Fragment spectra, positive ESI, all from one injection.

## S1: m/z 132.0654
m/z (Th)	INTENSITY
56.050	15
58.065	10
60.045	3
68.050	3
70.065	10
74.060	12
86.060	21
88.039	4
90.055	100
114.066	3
The ion is C5H10NO3+. Class: Carboxylic acids and derivatives. May be an in-source fragment. Retention 1.3 min.
Peak formulas, by exact mass: 56.050: C3H6N+ loss of C2H4O3; 58.065: C3H8N+ loss of C2H2O3; 70.065: C4H8N+ loss of CH2O3; 74.060: C3H8NO+ loss of C2H2O2; 86.060: C4H8NO+ loss of CH2O2; 90.055: C3H8NO2+ loss of C2H2O

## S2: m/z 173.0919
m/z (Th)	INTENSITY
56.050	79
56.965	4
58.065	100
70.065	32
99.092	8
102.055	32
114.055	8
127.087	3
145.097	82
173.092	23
Likely formula C7H12N2O3 ([M+H]+, ion C7H13N2O3+). Class: Carboxylic acids and derivatives. Retention 1.3 min.
Structure candidates for C7H12N2O3 [M+H]+, most likely first: 2-(4-methyl-3-oxopiperazin-1-yl)acetic acid, CN1CCN(CC(=O)O)CC1=O: 9%; 2-(4-methyl-2-oxopiperazin-1-yl)acetic acid, CN1CCN(CC(=O)O)C(=O)C1: 7%; 1,4-dimethyl-5-oxopiperazine-2-carboxylic acid, CN1CC(C(=O)O)N(C)CC1=O: 7%; none of these: 77%
Peak formulas, by exact mass: 56.050: C3H6N+ loss of C4H7NO3; 58.065: C3H8N+ loss of C4H5NO3; 70.065: C4H8N+ loss of C3H5NO3; 99.092: C5H11N2+ loss of C2H2O3; 102.055: C4H8NO2+ loss of C3H5NO; 114.055: C5H8NO2+ loss of C2H5NO; 145.097: C6H13N2O2+ loss of CO; 173.092: C7H13N2O3+ (precursor)

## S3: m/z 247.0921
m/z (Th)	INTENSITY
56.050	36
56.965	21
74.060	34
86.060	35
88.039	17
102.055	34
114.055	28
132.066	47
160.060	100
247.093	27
The ion is C9H15N2O6+. Class: Carboxylic acids and derivatives. Retention 1.3 min.
Structure candidates for C9H16N2O7 [M+H-H2O]+, most likely first: O=C(O)CN(CO)CCN(CC(=O)O)CC(=O)O: 29%; none of these: 71%
Peak formulas, by exact mass: 56.050: C3H6N+ loss of C6H9NO6; 74.060: C3H8NO+ loss of C6H7NO5; 86.060: C4H8NO+ loss of C5H7NO5; 88.039: C3H6NO2+ loss of C6H9NO4; 102.055: C4H8NO2+ loss of C5H7NO4; 114.055: C5H8NO2+ loss of C4H7NO4; 132.066: C5H10NO3+ loss of C4H5NO3; 160.060: C6H10NO4+ loss of C3H5NO2; 247.093: C9H15N2O6+ (precursor)

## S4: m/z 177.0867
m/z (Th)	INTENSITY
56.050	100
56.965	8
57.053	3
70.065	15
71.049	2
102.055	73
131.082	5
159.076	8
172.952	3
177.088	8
Likely formula C6H12N2O4 ([M+H]+, ion C6H13N2O4+). Class: Carboxylic acids and derivatives. Retention 1.3 min.
Structure candidates for C6H12N2O4 [M+H]+, most likely first: Ethylenediaminediacetic acid, O=C(O)CNCCNCC(=O)O: 49%; 2-amino-3-(carboxymethylamino)butanoic acid, CC(NCC(=O)O)C(N)C(=O)O: 5%; 2-amino-4-(carboxymethylamino)butanoic acid, NC(CCNCC(=O)O)C(=O)O (in silico): 3%; none of these: 43%
Peak formulas, by exact mass: 56.050: C3H6N+ loss of C3H7NO4; 70.065: C4H8N+ loss of C2H5NO4; 102.055: C4H8NO2+ loss of C2H5NO2; 131.082: C5H11N2O2+ loss of CH2O2; 159.076: C6H11N2O3+ loss of H2O; 177.088: C6H13N2O4+ (precursor)

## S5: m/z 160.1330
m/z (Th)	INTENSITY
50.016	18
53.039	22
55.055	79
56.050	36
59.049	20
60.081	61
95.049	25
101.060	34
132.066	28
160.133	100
The ion is C8H18NO2+. Retention 1.4 min.
Peak formulas, by exact mass: 50.016: C4H2+•; 53.039: C4H5+ loss of C4H13NO2; 55.055: C4H7+ loss of C4H11NO2; 56.050: C3H6N+ loss of C5H12O2; 59.049: C3H7O+ loss of C5H11NO; 60.081: C3H10N+ loss of C5H8O2; 101.060: C5H9O2+ loss of C3H9N; 160.133: C8H18NO2+ (precursor)

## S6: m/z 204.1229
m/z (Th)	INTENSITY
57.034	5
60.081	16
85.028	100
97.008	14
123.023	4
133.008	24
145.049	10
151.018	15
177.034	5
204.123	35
The ion is C9H18NO4+. Retention 1.5 min.
Structure candidates for C9H18NO4 [M+H]+, most likely first: Acetylcarnitine, CC(=O)OC(CC(=O)O)C[N+](C)(C)C: 30%; none of these: 70%
Peak formulas, by exact mass: 57.034: C3H5O+ loss of C6H13NO3; 60.081: C3H10N+ loss of C6H8O4; 85.028: C4H5O2+ loss of C5H13NO2; 145.049: C6H9O4+ loss of C3H9N; 204.123: C9H18NO4+ (precursor)

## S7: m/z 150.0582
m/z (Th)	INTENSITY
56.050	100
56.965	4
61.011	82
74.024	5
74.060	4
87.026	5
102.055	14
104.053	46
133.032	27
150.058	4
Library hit: Methionine; C5H11NO2S; [M+H]+; C(=O)(O)C(N)CCSC. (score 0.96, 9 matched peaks). Retention 1.5 min.
Peak formulas, by exact mass: 56.050: C3H6N+ loss of C2H6O2S; 61.011: C2H5S+ loss of C3H7NO2; 74.024: C2H4NO2+ loss of C3H8S; 74.060: C3H8NO+ loss of C2H4OS; 87.026: C4H7S+ loss of CH5NO2; 102.055: C4H8NO2+ loss of CH4S; 104.053: C4H10NS+ loss of CH2O2; 133.032: C5H9O2S+ loss of NH3; 150.058: C5H12NO2S+ (precursor)

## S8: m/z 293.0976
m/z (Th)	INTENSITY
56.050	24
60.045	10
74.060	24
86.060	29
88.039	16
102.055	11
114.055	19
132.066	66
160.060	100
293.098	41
EDTA, C10H16N2O8, [M+H]+, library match (level 2). SMILES O=C(O)CN(CCN(CC(=O)O)CC(=O)O)CC(=O)O. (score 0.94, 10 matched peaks). Retention 1.5 min.
Peak formulas, by exact mass: 56.050: C3H6N+; 60.045: C2H6NO+; 74.060: C3H8NO+; 86.060: C4H8NO+; 88.039: C3H6NO2+; 102.055: C4H8NO2+ loss of C6H9NO6; 114.055: C5H8NO2+ loss of C5H9NO6; 132.066: C5H10NO3+ loss of C5H7NO5; 160.060: C6H10NO4+ from *CCN(CC(=O)O)CC(=O)O; 293.098: C10H17N2O8+ (precursor)

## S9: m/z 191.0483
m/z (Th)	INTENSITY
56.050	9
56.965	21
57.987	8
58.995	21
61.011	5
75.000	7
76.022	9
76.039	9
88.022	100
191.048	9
Likely formula C6H10N2O3S ([M+H]+, ion C6H11N2O3S+). Class: Carboxylic acids and derivatives. Retention 1.5 min.
Structure candidates for C6H10N2O3S [M+H]+, most likely first: 2-[[(4R)-1,3-thiazolidine-4-carbonyl]amino]acetic acid, O=C(O)CNC(=O)C1CSCN1 (in silico): 22%; none of these: 78%
Peak formulas, by exact mass: 56.050: C3H6N+ loss of C3H5NO3S; 58.995: C2H3S+ loss of C4H8N2O3; 61.011: C2H5S+ loss of C4H6N2O3; 76.022: C2H6NS+ loss of C4H5NO3; 76.039: C2H6NO2+ loss of C4H5NOS; 88.022: C3H6NS+ loss of C3H5NO3; 191.048: C6H11N2O3S+ (precursor)

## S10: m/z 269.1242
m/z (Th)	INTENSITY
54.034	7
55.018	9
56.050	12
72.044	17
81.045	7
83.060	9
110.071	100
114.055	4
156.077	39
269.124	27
[M+H]+, C11H16N4O4, CC(=O)NCCC(=O)NC(Cc1cnc[nH]1)C(=O)O, N-Acetyl-L-carnosine [level 2]. Retention 1.6 min.
Peak formulas, by exact mass: 55.018: C3H3O+; 56.050: C3H6N+; 72.044: C3H6NO+ loss of C8H11N3O3; 81.045: C4H5N2+ from *Cc1cnc[nH]1; 83.060: C4H7N2+ from *Cc1cnc[nH]1; 110.071: C5H8N3+ histidine immonium; 114.055: C5H8NO2+ from *C(=O)CCNC(C)=O; 156.077: C6H10N3O2+ from *NC(Cc1cnc[nH]1)C(=O)O; 269.124: C11H17N4O4+ (precursor)

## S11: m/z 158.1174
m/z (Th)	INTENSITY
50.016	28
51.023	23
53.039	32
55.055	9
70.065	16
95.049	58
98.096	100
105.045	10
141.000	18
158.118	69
The ion is C8H16NO2+. Retention 1.7 min.
Peak formulas, by exact mass: 50.016: C4H2+•; 51.023: C4H3+ loss of C4H13NO2; 53.039: C4H5+ loss of C4H11NO2; 55.055: C4H7+ loss of C4H9NO2; 70.065: C4H8N+ loss of C4H8O2; 95.049: C6H7O+ loss of C2H9NO; 98.096: C6H12N+ loss of C2H4O2; 158.118: C8H16NO2+ (precursor)

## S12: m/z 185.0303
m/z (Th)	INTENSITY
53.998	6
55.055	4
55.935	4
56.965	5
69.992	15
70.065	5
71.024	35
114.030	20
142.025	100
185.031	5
Likely formula C5H4N4O4 ([M+H]+, ion C5H5N4O4+). Retention 1.7 min.
Structure candidates for C5H4N4O4 [M+H]+, most likely first: 5-Hydroxyisourate, O=C1N=C(O)C2(O)NC(O)=NC2=N1: 15%; 4-hydroxy-3,9-dihydropurine-2,6,8-trione, O=C1N=C2C(=O)NC(=O)NC2(O)N1: 8%; 7-hydroxy-3,9-dihydropurine-2,6,8-trione, O=c1[nH]c(=O)c2c([nH]1)[nH]c(=O)n2O: 7%; 1,3,6,8-Tetraazaspiro[4.4]nonane-2,4,7,9-tetrone, O=C1NC(=O)C2(N1)NC(=O)NC2=O: 5%; NC(=O)N=C1C(=O)NC(=O)NC1=O (in silico): 5%; none of these: 60%
Peak formulas, by exact mass: 53.998: C2NO+ loss of C3H5N3O3; 69.992: C2NO2+ loss of C3H5N3O2; 71.024: C2H3N2O+ loss of C3H2N2O3; 114.030: C3H4N3O2+ loss of C2HNO2; 142.025: C4H4N3O3+ loss of HNCO; 185.031: C5H5N4O4+ (precursor)

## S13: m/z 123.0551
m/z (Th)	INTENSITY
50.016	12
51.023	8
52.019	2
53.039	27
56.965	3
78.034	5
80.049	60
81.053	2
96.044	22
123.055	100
[M+H]+ of Nicotinamide (C6H6N2O); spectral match. NC(=O)c1cccnc1. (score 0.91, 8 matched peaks). Retention 1.7 min.
Peak formulas, by exact mass: 50.016: C4H2+•; 51.023: C4H3+ loss of C2H4N2O; 53.039: C4H5+ loss of C2H2N2O; 78.034: C5H4N+ loss of CH3NO; 80.049: C5H6N+ loss of HNCO; 96.044: C5H6NO+ loss of HCN; 123.055: C6H7N2O+ (precursor)

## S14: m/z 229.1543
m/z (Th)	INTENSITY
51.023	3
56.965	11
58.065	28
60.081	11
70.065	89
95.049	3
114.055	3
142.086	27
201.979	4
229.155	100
The ion is C11H21N2O3+. Class: Carboxylic acids and derivatives. Retention 1.7 min.
Structure candidates for C11H20N2O3 [M]+, most likely first: Tmap, CC(C(=O)N1CCCC1C(=O)[O-])[N+](C)(C)C: 30%; none of these: 70%
Peak formulas, by exact mass: 58.065: C3H8N+ loss of C8H13NO3; 60.081: C3H10N+ loss of C8H11NO3; 70.065: C4H8N+ loss of C7H13NO3; 142.086: C7H12NO2+ loss of C4H9NO; 229.155: C11H21N2O3+ (precursor)

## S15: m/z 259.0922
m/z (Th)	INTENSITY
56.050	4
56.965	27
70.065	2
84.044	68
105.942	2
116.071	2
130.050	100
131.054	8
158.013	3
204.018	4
The ion is C10H15N2O6+. Class: Carboxylic acids and derivatives. Retention 1.7 min.
Peak formulas, by exact mass: 56.050: C3H6N+; 84.044: C4H6NO+ loss of C6H9NO5; 130.050: C5H8NO3+ loss of C5H7NO3

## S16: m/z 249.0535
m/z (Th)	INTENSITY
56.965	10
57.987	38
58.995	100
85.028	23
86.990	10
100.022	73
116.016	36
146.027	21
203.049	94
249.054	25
Likely formula C8H12N2O5S ([M+H]+, ion C8H13N2O5S+). Retention 1.8 min.
Structure candidates for C8H12N2O5S [M+H]+, most likely first: O=C(O)CNC(=O)C1CSCC(C(=O)O)N1 (in silico): 9%; CC1(C(=O)O)NC(C(=O)NCC(=O)O)CS1 (in silico): 8%; none of these: 83%
Peak formulas, by exact mass: 58.995: C2H3S+ loss of C6H10N2O5; 85.028: C4H5O2+ loss of C4H8N2O3S; 86.990: C3H3OS+ loss of C5H10N2O4; 100.022: C4H6NS+ loss of C4H7NO5; 116.016: C4H6NOS+ loss of C4H7NO4; 146.027: C5H8NO2S+ loss of C3H5NO3; 203.049: C7H11N2O3S+ loss of CH2O2; 249.054: C8H13N2O5S+ (precursor)

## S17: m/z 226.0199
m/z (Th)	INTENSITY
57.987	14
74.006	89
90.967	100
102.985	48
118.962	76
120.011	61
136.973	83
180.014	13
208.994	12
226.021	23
Likely formula C6H11NO4S2 ([M+H]+, ion C6H12NO4S2+). Class: Carboxylic acids and derivatives. Retention 1.8 min.
Structure candidates for C6H11NO4S2 [M+H]+, most likely first: 2-amino-3-(2-carboxyethyldisulfanyl)propanoic acid, NC(CSSCCC(=O)O)C(=O)O (in silico): 21%; 2-amino-3-(1-carboxyethyldisulfanyl)propanoic acid, CC(SSCC(N)C(=O)O)C(=O)O: 4%; none of these: 75%
Peak formulas, by exact mass: 74.006: C2H4NS+ loss of C4H8O4S; 90.967: C2H3S2+ loss of C4H9NO4; 102.985: C3H3O2S+ loss of C3H9NO2S; 118.962: C3H3OS2+ loss of C3H9NO3; 120.011: C3H6NO2S+ loss of C3H6O2S; 136.973: C3H5O2S2+ loss of C3H7NO2; 180.014: C5H10NO2S2+ loss of CH2O2; 208.994: C6H9O4S2+ loss of NH3; 226.021: C6H12NO4S2+ (precursor)

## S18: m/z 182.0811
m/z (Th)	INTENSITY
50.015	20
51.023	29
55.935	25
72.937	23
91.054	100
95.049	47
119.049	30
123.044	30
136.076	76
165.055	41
Tentative: Tyrosine (C9H11NO3, [M+H]+), Oc1ccc(CC(N)C(=O)O)cc1, or a close isomer. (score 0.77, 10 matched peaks). Retention 1.9 min.
Peak formulas, by exact mass: 91.054: C7H7+ loss of C2H5NO3; 95.049: C6H7O+ loss of C3H5NO2; 119.049: C8H7O+ loss of CH5NO2; 123.044: C7H7O2+ loss of C2H5NO; 136.076: C8H10NO+ loss of CH2O2; 165.055: C9H9O3+ loss of NH3

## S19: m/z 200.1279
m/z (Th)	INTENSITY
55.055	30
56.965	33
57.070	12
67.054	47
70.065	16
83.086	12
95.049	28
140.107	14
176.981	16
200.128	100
The ion is C10H18NO3+. Retention 1.9 min.
Peak formulas, by exact mass: 55.055: C4H7+ loss of C6H11NO3; 57.070: C4H9+ loss of C6H9NO3; 67.054: C5H7+ loss of C5H11NO3; 70.065: C4H8N+ loss of C6H10O3; 83.086: C6H11+ loss of C4H7NO3; 95.049: C6H7O+ loss of C4H11NO2; 140.107: C8H14NO+ loss of C2H4O2; 200.128: C10H18NO3+ (precursor)

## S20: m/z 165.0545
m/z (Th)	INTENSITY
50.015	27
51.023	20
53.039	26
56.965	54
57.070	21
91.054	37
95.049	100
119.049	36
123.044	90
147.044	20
The ion is C9H9O3+. Retention 1.9 min.
Peak formulas, by exact mass: 50.015: C4H2+•; 51.023: C4H3+ loss of C5H6O3; 53.039: C4H5+ loss of C5H4O3; 91.054: C7H7+ loss of C2H2O3; 95.049: C6H7O+ loss of C3H2O2; 119.049: C8H7O+ loss of CH2O2; 123.044: C7H7O2+ loss of C2H2O; 147.044: C9H7O2+ loss of H2O

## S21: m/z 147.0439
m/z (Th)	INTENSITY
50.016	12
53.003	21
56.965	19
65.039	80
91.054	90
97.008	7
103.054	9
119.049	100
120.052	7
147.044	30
The ion is C9H7O2+. Retention 1.9 min.
Peak formulas, by exact mass: 50.016: C4H2+•; 53.003: C3HO+ loss of C6H6O; 65.039: C5H5+ loss of C4H2O2; 91.054: C7H7+ loss of C2O2; 103.054: C8H7+ loss of CO2; 119.049: C8H7O+ loss of CO; 147.044: C9H7O2+ (precursor)

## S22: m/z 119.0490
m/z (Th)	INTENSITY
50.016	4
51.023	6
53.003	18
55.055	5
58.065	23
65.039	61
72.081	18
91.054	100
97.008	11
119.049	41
The ion is C8H7O+. May be an in-source fragment. Retention 1.9 min.
Peak formulas, by exact mass: 51.023: C4H3+ loss of C4H4O; 53.003: C3HO+ loss of C5H6; 65.039: C5H5+ loss of C3H2O; 91.054: C7H7+ loss of CO; 119.049: C8H7O+ (precursor)

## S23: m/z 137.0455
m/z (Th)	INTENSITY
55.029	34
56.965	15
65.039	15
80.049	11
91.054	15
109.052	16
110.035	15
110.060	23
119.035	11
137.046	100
Likely formula C5H4N4O ([M+H]+, ion C5H5N4O+). Retention 2.0 min.
Structure candidates for C5H4N4O [M+H]+, most likely first: Hypoxanthine, Oc1ncnc2nc[nH]c12: 30%; Allopurinol, Oc1ncnc2n[nH]cc12: 16%; none of these: 54%
Peak formulas, by exact mass: 55.029: C2H3N2+ loss of C3H2N2O; 110.035: C4H4N3O+ loss of HCN; 119.035: C5H3N4+ loss of H2O; 137.046: C5H5N4O+ (precursor)

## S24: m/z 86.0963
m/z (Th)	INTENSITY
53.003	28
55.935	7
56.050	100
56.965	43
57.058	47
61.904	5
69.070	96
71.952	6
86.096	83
The ion is C5H12N+. Retention 2.1 min.
Peak formulas, by exact mass: 56.050: C3H6N+ loss of C2H6; 69.070: C5H9+ loss of NH3; 86.096: C5H12N+ (precursor)

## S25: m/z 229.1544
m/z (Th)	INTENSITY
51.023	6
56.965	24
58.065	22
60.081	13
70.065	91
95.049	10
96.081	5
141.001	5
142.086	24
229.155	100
The ion is C11H21N2O3+. Class: Carboxylic acids and derivatives. Retention 2.1 min.
Structure candidates for C11H20N2O3 [M]+, most likely first: Tmap, CC(C(=O)N1CCCC1C(=O)[O-])[N+](C)(C)C: 30%; none of these: 70%
Peak formulas, by exact mass: 51.023: C4H3+ loss of C7H18N2O3; 58.065: C3H8N+ loss of C8H13NO3; 60.081: C3H10N+ loss of C8H11NO3; 70.065: C4H8N+ loss of C7H13NO3; 95.049: C6H7O+ loss of C5H14N2O2; 96.081: C6H10N+ loss of C5H11NO3; 142.086: C7H12NO2+ loss of C4H9NO; 229.155: C11H21N2O3+ (precursor)

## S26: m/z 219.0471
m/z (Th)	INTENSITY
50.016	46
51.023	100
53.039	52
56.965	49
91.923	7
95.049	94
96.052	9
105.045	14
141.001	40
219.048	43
The ion is C12H11O2S+. Class: Benzene and substituted derivatives. Retention 2.1 min.
Peak formulas, by exact mass: 50.016: C4H2+•; 51.023: C4H3+ loss of C8H8O2S; 53.039: C4H5+ loss of C8H6O2S; 95.049: C6H7O+ loss of C6H4OS; 141.001: C6H5O2S+ loss of C6H6; 219.048: C12H11O2S+ (precursor)

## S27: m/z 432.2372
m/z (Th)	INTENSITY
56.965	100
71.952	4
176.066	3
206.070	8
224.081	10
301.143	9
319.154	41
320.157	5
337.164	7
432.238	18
Not annotated. Retention 2.1 min.

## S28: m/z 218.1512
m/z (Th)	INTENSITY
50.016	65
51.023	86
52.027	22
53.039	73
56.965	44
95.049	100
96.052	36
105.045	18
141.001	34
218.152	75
The ion is C12H21NNaO+. Another ion of the same compound would help confirm this. Retention 2.2 min.
Peak formulas, by exact mass: 50.016: C4H2+•; 51.023: C4H3+ loss of C8H18NNaO; 53.039: C4H5+ loss of C8H16NNaO; 95.049: C6H7O+ loss of C6H14NNa; 218.152: C12H21NNaO+ (precursor)

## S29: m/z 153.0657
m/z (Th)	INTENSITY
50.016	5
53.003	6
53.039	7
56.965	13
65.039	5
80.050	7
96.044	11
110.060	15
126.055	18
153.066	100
Best structure, with high confidence: N1-Methyl-2-pyridone-5-carboxamide, Cn1cc(C(N)=O)ccc1=O (C7H8N2O2, [M+H]+). Retention 2.2 min.
Structure candidates for C7H8N2O2 [M+H]+, most likely first: N1-Methyl-2-pyridone-5-carboxamide, Cn1cc(C(N)=O)ccc1=O: 91%; none of these: 9%
Peak formulas, by exact mass: 50.016: C4H2+•; 53.003: C3HO+ loss of C4H8N2O; 53.039: C4H5+ loss of C3H4N2O2; 65.039: C5H5+ loss of C2H4N2O2; 80.050: C5H6N+ loss of C2H3NO2; 96.044: C5H6NO+ loss of C2H3NO; 110.060: C6H8NO+ loss of HNCO; 126.055: C6H8NO2+ loss of HCN; 153.066: C7H9N2O2+ (precursor)

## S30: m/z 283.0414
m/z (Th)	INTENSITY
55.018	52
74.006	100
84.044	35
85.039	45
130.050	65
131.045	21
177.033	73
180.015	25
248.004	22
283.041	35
Likely formula C8H14N2O5S2 ([M+H]+, ion C8H15N2O5S2+). Class: Carboxylic acids and derivatives. Retention 2.4 min.
Structure candidates for C8H14N2O5S2 [M+H]+, most likely first: NC(CSSCCC(=O)O)C(=O)NCC(=O)O (in silico): 22%; none of these: 78%
Peak formulas, by exact mass: 55.018: C3H3O+; 74.006: C2H4NS+; 84.044: C4H6NO+ loss of C4H9NO4S2; 85.039: C3H5N2O+ loss of C5H10O4S2; 130.050: C5H8NO3+ loss of C3H7NO2S2; 131.045: C4H7N2O3+ loss of C4H8O2S2; 177.033: C5H9N2O3S+ loss of C3H6O2S; 180.015: C5H10NO2S2+ loss of C3H5NO3; 248.004: C8H10NO4S2+ loss of H2O + NH3; 283.041: C8H15N2O5S2+ (precursor)

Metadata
Organism or sample type: Homo sapiens
Mass spectrometer: Q Exactive
Clinical group: first episode psychosis
Material: plasma
Dataset: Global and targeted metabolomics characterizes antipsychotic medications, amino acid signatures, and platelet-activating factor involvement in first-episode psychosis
